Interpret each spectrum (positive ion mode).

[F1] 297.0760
279.0652 / 999 C17H11O4+ loss of H2O; 253.0863 / 586 C16H13O3+ loss of CO2; 235.0756 / 560 C16H11O2+ loss of CH2O3; 144.0572 / 245 C10H8O+•; 207.0796 / 228 C15H11O+ loss of C2H2O4; 297.0741 / 158 C17H13O5+ (precursor); 143.0493 / 117 C10H7O+; 115.0543 / 86 C9H7+; 189.0696 / 86 C15H9+; 84.9364 / 76; 197.0595 / 71 C13H9O2+; 189.8493 / 67; 183.1911 / 62; 89.1097 / 59.
ID: Ion C17H13O5+, likely [M+H]+ of C17H12O5; structure open. Likely class: Naphthalenes. (p = 0.97). RT = 2.2 min

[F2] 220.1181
90.0551 / 999 C3H8NO2+; 202.1071 / 321 C9H16NO4+ loss of H2O; 220.1178 / 276 C9H18NO5+ (precursor); 60.0449 / 238; 184.0967 / 232 C9H14NO3+ loss of 2 H2O; 116.0340 / 161 C4H6NO3+; 132.1018 / 131; 86.0966 / 126 C5H12N+; 72.0447 / 106 C3H6NO+; 124.0758 / 96 C7H10NO+ loss of C2H8O4; 173.1287 / 92; 103.0754 / 91 C5H11O2+; 85.0649 / 83 C5H9O+; 202.1438 / 73; 142.0860 / 71 C7H12NO2+ loss of C2H6O3; 98.0237 / 50 C4H4NO2+; 176.0936 / 46; 69.0703 / 46 C5H9+; 57.0704 / 45 C4H9+; 160.0967 / 36 C7H14NO3+ loss of C2H4O2; 204.0268 / 35; 166.0859 / 34 C9H12NO2+ loss of 3 H2O.
ID: pantothenic acid, C9H17NO5, [M+H]+, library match (level 2). SMILES CC(C)(CO)C(O)C(=O)NCCC(=O)O. (Organic oxygen compounds > Organooxygen compounds). RT = 0.5 min

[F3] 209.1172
209.1173 / 999 C12H17O3+ (precursor); 191.1064 / 813 C12H15O2+ loss of H2O; 111.0442 / 451 C6H7O2+ loss of C6H10O; 163.1119 / 335 C11H15O+ loss of CH2O2; 149.0963 / 259 C10H13O+ loss of C2H4O2; 173.0965 / 212 C12H13O+ loss of 2 H2O; 111.0803 / 203 C7H11O+ loss of C5H6O2; 93.0701 / 188 C7H9+; 99.0438 / 180 C5H7O2+; 149.0594 / 177 C9H9O2+ loss of C3H8O; 67.0546 / 155 C5H7+; 83.0493 / 151 C5H7O+; 125.0596 / 150 C7H9O2+ loss of C5H8O; 145.1013 / 145 C11H13+ loss of CH2O2 + H2O; 131.0853 / 134 C10H11+ loss of C2H6O3; 81.0700 / 131 C6H9+; 135.1168 / 123 C10H15+ loss of C2H2O3; 79.0545 / 119 C6H7+; 153.1278 / 114 C10H17O+ loss of C2O2; 55.0184 / 108 C3H3O+; 119.0852 / 93 C9H11+ loss of C3H6O3; 95.0859 / 92 C7H11+.
ID: Composition C12H17O3+; not identified further. (p = 1.00). RT = 3.5 min

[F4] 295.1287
295.1292 / 999 C14H19N2O5+ (precursor); 128.0708 / 96 C6H10NO2+; 70.0654 / 88 C4H8N+; 251.1027 / 85 C12H15N2O4+ loss of C2H4O; 277.1187 / 83 C14H17N2O4+ loss of H2O; 101.0596 / 65 C5H9O2+; 196.0599 / 55 C9H10NO4+ loss of C5H9NO; 276.1443 / 54; 250.1064 / 53; 100.0757 / 47 C5H10NO+; 84.0809 / 46 C5H10N+; 55.0548 / 44 C4H7+; 251.1368 / 44; 53.0678 / 34.
ID: Tentative composition C14H19N2O5+. (p = 0.89). RT = 0.4 min

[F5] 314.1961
128.0707 / 999 C6H10NO2+; 314.1971 / 173 C16H28NO5+ (precursor); 268.1909 / 143 C15H26NO3+ loss of CH2O2; 100.0758 / 124 C5H10NO+; 84.0811 / 61 C5H10N+; 70.0652 / 39; 110.8620 / 39.
ID: Composition C16H28NO5+; not identified further. (p = 0.99). RT = 2.7 min

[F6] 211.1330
147.1171 / 999 C11H15+ loss of CH2O2 + H2O; 81.0702 / 617 C6H9+; 175.1124 / 364 C12H15O+ loss of 2 H2O; 119.0857 / 325 C9H11+ loss of C3H8O3; 105.0700 / 309 C8H9+; 193.1225 / 296 C12H17O2+ loss of H2O; 121.1012 / 285 C9H13+ loss of C3H6O3; 123.1171 / 275 C9H15+ loss of C3H4O3; 157.1015 / 262 C12H13+ loss of 3 H2O; 165.1278 / 258 C11H17O+ loss of CH2O2; 97.0650 / 248 C6H9O+; 91.0545 / 244 C7H7+; 107.0856 / 218 C8H11+; 133.1016 / 215 C10H13+ loss of C2H6O3; 109.0651 / 211 C7H9O+; 83.0494 / 182 C5H7O+; 67.0545 / 148 C5H7+; 83.0857 / 139 C6H11+; 211.1331 / 137 C12H19O3+ (precursor); 95.0853 / 133 C7H11+; 79.0545 / 130 C6H7+; 95.0491 / 130 C6H7O+.
ID: Composition C12H19O3+; not identified further. (p = 1.00). RT = 3.3 min

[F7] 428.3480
428.3499 / 999 C23H46N3O4+ (precursor); 118.0863 / 872 C5H12NO2+; 298.2377 / 825 C17H32NO3+; 144.1021 / 433 C7H14NO2+; 411.3226 / 373 C23H43N2O4+ loss of NH3; 126.0912 / 177 C7H12NO+; 242.1752 / 166 C13H24NO3+; 356.2444 / 134; 98.0965 / 100 C6H12N+; 284.2211 / 89; 101.0598 / 87 C5H9O2+; 100.0757 / 84 C5H10NO+; 412.3255 / 83; 114.0911 / 69 C6H12NO+; 70.9452 / 59; 140.8427 / 56; 110.1044 / 55; 109.8449 / 52.
ID: Tentative composition C23H46N3O4+. (p = 0.82). RT = 4.0 min.
Candidates for C23H45N3O4 [M+H]+, with the chance of each: CC(=O)NCCCCNCCCNC(=O)CCCCCCCCCCCCC(=O)O (in silico): 18%; none of these: 82%

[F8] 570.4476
570.4479 / 999 C31H60N3O6+ (precursor); 142.1227 / 391 C8H16NO+; 244.2383 / 374 C13H30N3O+; 552.4363 / 285 C31H58N3O5+ loss of H2O; 86.0967 / 204 C5H12N+; 72.0810 / 187 C4H10N+; 314.2439 / 153 C16H32N3O3+; 140.1432 / 117 C9H18N+; 227.2116 / 112 C13H27N2O+; 465.3704 / 95 C27H49N2O4+; 286.2490 / 72 C15H32N3O2+; 553.4407 / 60; 534.4240 / 54; 157.1702 / 48 C9H21N2+; 396.8552 / 39; 376.2860 / 37; 311.0305 / 36; 59.0064 / 30.
ID: Ion C31H60N3O6+, likely [M+H]+ of C31H59N3O6; structure open. Likely class: Fatty Acyls. (p = 0.71). RT = 4.5 min

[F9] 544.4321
544.4323 / 999 C29H58N3O6+ (precursor); 142.1229 / 440 C8H16NO+; 72.0811 / 159 C4H10N+; 508.4117 / 150 C29H54N3O4+ loss of 2 H2O; 227.2115 / 120 C13H27N2O+; 526.4221 / 112 C29H56N3O5+ loss of H2O; 244.2383 / 85 C13H30N3O+; 86.0966 / 83 C5H12N+; 140.1432 / 77 C9H18N+; 286.2493 / 71 C15H32N3O2+; 421.3429 / 43; 143.8390 / 40; 63.0595 / 32; 59.0378 / 28; 51.9150 / 27.
ID: Ion C29H58N3O6+, likely [M+H]+ of C29H57N3O6; structure open. (p = 0.73). RT = 4.0 min

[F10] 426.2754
426.2760 / 999 C25H36N3O3+ (precursor); 301.1910 / 780 C18H25N2O2+; 122.0965 / 175 C8H12N+; 83.0857 / 107 C6H11+; 126.0913 / 75 C7H12NO+; 302.1952 / 68; 300.1837 / 64; 180.1019 / 57 C10H14NO2+; 303.1710 / 47 C17H23N2O3+; 272.1527 / 47; 55.0547 / 43 C4H7+; 127.0968 / 30; 408.2625 / 29; 257.8823 / 27.
ID: Tentative composition C25H36N3O3+. (p = 0.69). RT = 4.1 min

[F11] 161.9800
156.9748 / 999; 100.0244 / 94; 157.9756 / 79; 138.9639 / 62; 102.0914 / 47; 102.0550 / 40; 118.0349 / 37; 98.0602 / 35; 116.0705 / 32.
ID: Unknown. RT = 0.3 min

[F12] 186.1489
186.1490 / 999 C10H20NO2+ (precursor); 140.1434 / 680 C9H18N+ loss of CH2O2; 145.1337 / 212; 86.0966 / 135 C5H12N+; 128.1068 / 110 C7H14NO+ loss of C3H6O; 84.0808 / 92 C5H10N+; 56.9652 / 74; 160.0365 / 71; 70.0655 / 70 C4H8N+; 140.0708 / 63; 55.9275 / 48.
ID: Ion C10H20NO2+, likely [M+H]+ of C10H19NO2; structure open. Likely class: Carboxylic acids and derivatives. (p = 0.95). RT = 0.7 min

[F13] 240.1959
240.1957 / 999 C14H26NO2+ (precursor); 194.1907 / 501 C13H24N+ loss of CH2O2; 95.0856 / 414 C7H11+; 177.1640 / 224 C13H21+ loss of CH5NO2; 81.0699 / 198 C6H9+; 195.1744 / 178 C13H23O+ loss of CH3NO; 121.1012 / 170 C9H13+; 57.0703 / 165 C4H9+; 83.0856 / 155 C6H11+; 138.1279 / 146 C9H16N+; 97.1011 / 145 C7H13+; 69.0703 / 137 C5H9+; 124.1125 / 133 C8H14N+; 93.0697 / 116 C7H9+; 109.1012 / 110 C8H13+; 135.1167 / 109 C10H15+; 110.0970 / 102 C7H12N+; 222.1851 / 94 C14H24NO+ loss of H2O; 212.2016 / 92 C13H26NO+ loss of CO; 100.0759 / 83 C5H10NO+; 79.0544 / 71 C6H7+; 97.0651 / 68 C6H9O+.
ID: Composition C14H26NO2+; not identified further. (p = 1.00). RT = 4.7 min.
Candidates, with the chance of each: 14-amino-14-oxotetradecanoic acid, NC(=O)CCCCCCCCCCCCC(=O)O as [M+H-H2O]+ (in silico): 11%; azacyclopentadecane-2,15-dione, O=C1CCCCCCCCCCCCC(=O)N1 as [M+H]+: 9%; 13-cyanotridecanoic acid, N#CCCCCCCCCCCCCC(=O)O as [M+H]+: 5%; none of these: 75%

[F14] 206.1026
206.1032 / 999 C8H16NO5+ (precursor); 160.0969 / 446 C7H14NO3+ loss of CH2O2; 142.0865 / 337 C7H12NO2+ loss of CH2O2 + H2O; 146.0815 / 178 C6H12NO3+ loss of C2H4O2; 87.0439 / 172 C4H7O2+; 188.0922 / 169 C8H14NO4+ loss of H2O; 86.0603 / 155 C4H8NO+; 170.0811 / 150 C8H12NO3+ loss of 2 H2O; 84.0809 / 147 C5H10N+; 74.0603 / 146 C3H8NO+; 124.0756 / 144 C7H10NO+ loss of CH6O4; 72.0812 / 139 C4H10N+; 130.0867 / 103 C6H12NO2+ loss of C2H4O3; 187.1164 / 103; 112.0759 / 92 C6H10NO+ loss of C2H6O4; 101.0599 / 88 C5H9O2+; 146.0452 / 69 C5H8NO4+ loss of C3H8O; 100.0758 / 68 C5H10NO+; 158.0815 / 63 C7H12NO3+ loss of CH4O2; 128.0708 / 61 C6H10NO2+ loss of C2H6O3; 188.1283 / 60; 60.0448 / 56 C2H6NO+.
ID: Ion C8H16NO5+, likely [M+H]+ of C8H15NO5; structure open. Likely class: Carboxylic acids and derivatives. (p = 0.97). RT = 0.3 min.
Candidates for C8H15NO5 [M+H]+, with the chance of each: CC(O)C(NCCCC(=O)O)C(=O)O (in silico): 9%; O=C(O)CCCNC(CCO)C(=O)O (in silico): 3%; none of these: 88%

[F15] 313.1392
313.1400 / 999 C14H21N2O6+ (precursor); 227.1026 / 159 C10H15N2O4+ loss of C4H6O2; 295.1292 / 146 C14H19N2O5+ loss of H2O; 213.0876 / 136 C9H13N2O4+; 118.0858 / 133 C5H12NO2+; 70.0655 / 104 C4H8N+; 101.0597 / 103 C5H9O2+; 152.0702 / 93 C8H10NO2+; 296.1131 / 67 C14H18NO6+ loss of NH3; 253.1186 / 65 C12H17N2O4+ loss of C2H4O2; 209.0920 / 59 C10H13N2O3+; 97.9078 / 56; 89.9005 / 56; 303.1291 / 55; 116.0708 / 52 C5H10NO2+; 68.0407 / 48; 62.9618 / 42.
ID: Tentative composition C14H21N2O6+. (p = 0.80). RT = 0.4 min.
Candidates for C14H20N2O6 [M+H]+, with the chance of each: CC(C)(C)OC(=O)N1CCCC1C(=O)ON1C(=O)CCC1=O: 16%; none of these: 84%

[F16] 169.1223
109.0646 / 999 C7H9O+ loss of C3H8O; 123.0804 / 896 C8H11O+ loss of C2H6O; 71.0494 / 619 C4H7O+ loss of C6H10O; 81.0699 / 601 C6H9+ loss of C4H8O2; 85.0653 / 563 C5H9O+ loss of C5H8O; 84.9601 / 562; 133.1014 / 467 C10H13+ loss of 2 H2O; 111.0437 / 423 C6H7O2+ loss of C4H10; 111.0802 / 422 C7H11O+ loss of C3H6O; 169.1217 / 409 C10H17O2+ (precursor); 90.0677 / 330; 67.0544 / 312 C5H7+.
ID: Composition C10H17O2+; not identified further. (p = 1.00). RT = 2.4 min

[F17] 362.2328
362.2333 / 999 C21H32NO4+ (precursor); 344.2221 / 628 C21H30NO3+ loss of H2O; 345.2266 / 97; 341.6582 / 51; 141.8512 / 50.
ID: Composition C21H32NO4+; not identified further. (p = 0.98). RT = 4.1 min

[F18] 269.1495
269.1497 / 999 C13H21N2O4+ (precursor); 169.0973 / 206 C8H13N2O2+; 69.0452 / 154 C3H5N2+; 101.0598 / 145 C5H9O2+; 116.0708 / 115 C5H10NO2+; 136.0617 / 106; 152.0707 / 104 C8H10NO2+; 98.0603 / 69 C5H8NO+; 55.0548 / 57 C4H7+; 225.0870 / 44 C10H13N2O4+ loss of C3H8; 251.1021 / 40; 87.0443 / 37 C4H7O2+; 134.0603 / 30 C8H8NO+; 223.1084 / 30 C11H15N2O3+ loss of C2H6O; 137.0655 / 29; 168.0652 / 28 C8H10NO3+; 70.0656 / 28 C4H8N+; 252.1230 / 28 C13H18NO4+ loss of NH3; 151.0869 / 26 C8H11N2O+; 83.0494 / 26 C5H7O+; 252.0888 / 25; 251.1404 / 24.
ID: Tentative composition C13H21N2O4+. This ion alone may not settle the call. (p = 0.76). RT = 0.5 min

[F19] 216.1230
216.1228 / 999 C10H18NO4+ (precursor); 170.1175 / 215 C9H16NO2+ loss of CH2O2; 116.0706 / 190 C5H10NO2+; 156.1018 / 188 C8H14NO2+ loss of C2H4O2; 198.1118 / 159 C10H16NO3+ loss of H2O; 70.0654 / 138 C4H8N+; 101.0596 / 123 C5H9O2+; 100.0758 / 101 C5H10NO+; 84.0809 / 95 C5H10N+; 170.0810 / 82 C8H12NO3+ loss of C2H6O; 152.0705 / 80 C8H10NO2+ loss of C2H8O2; 126.0914 / 79 C7H12NO+ loss of C3H6O3; 198.0763 / 78; 142.0859 / 75 C7H12NO2+ loss of C3H6O2; 98.0598 / 57 C5H8NO+; 128.0706 / 56 C6H10NO2+ loss of C4H8O2; 87.0439 / 56 C4H7O2+; 86.0601 / 55 C4H8NO+; 74.0604 / 50 C3H8NO+; 156.0657 / 49 C7H10NO3+ loss of C3H8O; 110.0599 / 47 C6H8NO+; 114.0546 / 46 C5H8NO2+.
ID: Composition C10H18NO4+; not identified further. Likely class: Carboxylic acids and derivatives. (p = 1.00). RT = 0.4 min

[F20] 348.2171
348.2172 / 999 C20H30NO4+ (precursor); 230.1542 / 360 C15H20NO+; 101.0598 / 120 C5H9O2+; 248.1646 / 91 C15H22NO2+; 55.0547 / 81 C4H7+; 295.0963 / 42; 83.0493 / 37 C5H7O+; 231.1576 / 29; 202.1594 / 19 C14H20N+; 267.1013 / 19; 59.0495 / 16 C3H7O+; 118.0653 / 15 C8H8N+.
ID: Tentative composition C20H30NO4+. (p = 0.89). RT = 3.5 min

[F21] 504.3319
504.3321 / 999 C29H46NO6+ (precursor); 386.2695 / 124 C24H36NO3+; 368.2570 / 64 C21H36O5+•; 404.2789 / 63 C24H38NO4+; 387.2716 / 29; 101.0597 / 29 C5H9O2+; 55.0547 / 25 C4H7+; 405.2839 / 12; 340.2644 / 11 C23H34NO+; 369.2659 / 10; 83.0493 / 8 C5H7O+; 324.2678 / 8 C23H34N+; 486.3243 / 7; 246.1484 / 7 C15H20NO2+; 142.0215 / 7; 256.1685 / 6; 69.8998 / 6; 454.0884 / 6; 118.0653 / 5 C8H8N+.
ID: Tentative composition C29H46NO6+. (p = 0.89). RT = 4.5 min

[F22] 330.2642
330.2639 / 999 C18H36NO4+ (precursor); 312.2532 / 217 C18H34NO3+ loss of H2O; 294.2431 / 187 C18H32NO2+ loss of 2 H2O; 130.1221 / 86 C7H16NO+; 67.0547 / 66 C5H7+; 84.0804 / 59 C5H10N+; 95.0860 / 57 C7H11+; 315.7318 / 56; 113.9419 / 53; 218.0088 / 53; 83.0060 / 48.
ID: Composition C18H36NO4+; not identified further. (p = 0.99). RT = 3.0 min.
Candidates for C18H35NO4 [M+H]+, with the chance of each: CC1NC(CCCCCCCCCC(O)CC(=O)O)CCC1O: 13%; CC(O)C1CCC(CCCCCCCCCC(O)CC(=O)O)N1: 4%; none of these: 83%

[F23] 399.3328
399.3322 / 999 C21H43N4O3+ (precursor); 312.2523 / 208; 336.2646 / 98 C19H34N3O2+ loss of C2H9NO; 72.0809 / 73 C4H10N+; 114.1024 / 71 C5H12N3+; 115.0866 / 52 C5H11N2O+; 143.1169 / 39; 382.3055 / 36 C21H40N3O3+ loss of NH3; 97.0761 / 35 C5H9N2+; 381.3150 / 34; 311.2682 / 34; 123.0415 / 28; 204.1745 / 23 C14H22N+; 240.1954 / 23 C14H26NO2+; 157.1005 / 21 C12H13+; 187.1466 / 21; 238.9532 / 20; 296.1007 / 20; 71.0606 / 19 C3H7N2+.
ID: Ion C21H43N4O3+, likely [M+H]+ of C21H42N4O3; structure open. (p = 0.87). RT = 4.2 min

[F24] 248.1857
248.1857 / 999 C12H26NO4+ (precursor); 101.0597 / 204 C5H9O2+; 230.1752 / 177 C12H24NO3+ loss of H2O; 100.0758 / 173 C5H10NO+; 231.0763 / 170; 118.0861 / 150 C5H12NO2+; 202.1439 / 111 C10H20NO3+ loss of C2H6O; 138.0915 / 102; 176.0925 / 83 C7H14NO4+ loss of C5H12; 188.1279 / 80 C9H18NO3+ loss of C3H8O; 95.0856 / 77 C7H11+; 170.1175 / 74 C9H16NO2+ loss of C3H10O2; 112.0753 / 61 C6H10NO+; 178.1910 / 59; 212.1271 / 58; 67.0545 / 56 C5H7+; 174.1123 / 56 C8H16NO3+ loss of C4H10O; 161.1165 / 52 C8H17O3+ loss of C4H9NO; 112.1183 / 51; 158.0585 / 51; 84.0808 / 49 C5H10N+; 70.0649 / 47 C4H8N+.
ID: Composition C12H26NO4+; not identified further. (p = 0.95). RT = 0.5 min

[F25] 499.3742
499.3745 / 999 C27H51N2O6+ (precursor); 293.2111 / 519 C18H29O3+; 156.1021 / 206 C8H14NO2+; 172.0969 / 151 C8H14NO3+; 243.1706 / 137 C12H23N2O3+; 463.3533 / 128 C27H47N2O4+ loss of 2 H2O; 481.3640 / 88 C27H49N2O5+ loss of H2O; 129.1386 / 87 C7H17N2+; 100.0758 / 83 C5H10NO+; 154.0863 / 80 C8H12NO2+; 392.2797 / 77; 112.1122 / 64 C7H14N+; 225.1599 / 63 C12H21N2O2+; 428.3014 / 57 C23H42NO6+ loss of C4H9N; 294.2148 / 55; 110.0964 / 53 C7H12N+; 152.1073 / 47 C9H14NO+; 410.2904 / 30 C23H40NO5+ loss of C4H11NO; 171.1494 / 29 C9H19N2O+; 170.1175 / 29 C9H16NO2+; 128.0706 / 24 C6H10NO2+; 464.3573 / 21.
ID: Composition C27H51N2O6+; not identified further. Likely class: Fatty Acyls. (p = 0.95). RT = 4.2 min

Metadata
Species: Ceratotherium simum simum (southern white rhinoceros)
Mass spectrometer: Q Exactive
Material: feces
Latitude and longitude as deposited: 32.88 N, 117.23 W
Health: healthy
Sex: female
Method: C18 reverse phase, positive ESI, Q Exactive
Setting: zoo
Extract: methanol-water (1:1)
Dataset: SD Zoo - Rhino fecal samples 2019
Tags: Rhino, fecal
Accession: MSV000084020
